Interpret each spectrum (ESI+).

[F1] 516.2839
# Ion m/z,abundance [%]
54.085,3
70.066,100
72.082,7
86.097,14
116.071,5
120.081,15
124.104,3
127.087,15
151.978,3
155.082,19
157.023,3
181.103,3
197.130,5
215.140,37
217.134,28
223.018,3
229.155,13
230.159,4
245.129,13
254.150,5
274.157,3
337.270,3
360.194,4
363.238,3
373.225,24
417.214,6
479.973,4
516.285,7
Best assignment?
Fragments: 373.225 C20H29N4O3+, 217.134 C13H17N2O+, 215.140 C10H19N2O3+, 155.082 C7H11N2O2+, 120.081 C8H10N+, 70.066 C4H8N+. Ion C26H38N5O6+, likely [M+H]+ of C26H37N5O6; structure open. Class: Polypeptides. RT = 480 s

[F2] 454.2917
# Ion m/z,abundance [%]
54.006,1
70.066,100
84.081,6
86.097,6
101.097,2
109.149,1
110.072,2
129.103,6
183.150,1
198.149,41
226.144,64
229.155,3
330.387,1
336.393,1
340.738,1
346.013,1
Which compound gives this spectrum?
Peaks explained: 226.144 C12H20NO3+, 70.066 C4H8N+. Composition C23H40N3O6+; not identified further. RT = 480 s

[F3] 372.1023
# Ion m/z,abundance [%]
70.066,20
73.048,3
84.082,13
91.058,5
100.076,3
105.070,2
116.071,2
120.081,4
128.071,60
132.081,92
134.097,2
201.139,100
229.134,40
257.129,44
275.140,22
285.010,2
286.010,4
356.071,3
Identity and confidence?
Fragment formulas: 132.081 C9H10N+, 128.071 C6H10NO2+. Formula only (level 4): C18H17N3O4S, [M+H]+. RT = 482 s

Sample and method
Species: Bacillus amyloliquefaciens
Mass spectrometer: Q Exactive
Preparation in this study: Strains cultured, extracted and analyzed by LC-MS/MS on a Q Exactive.
Strain: GZYCT-4
Data set: Tiny Earth JGI strains Batch 1
Keywords: Tiny Earth, JGI, Antibiotic Discovery
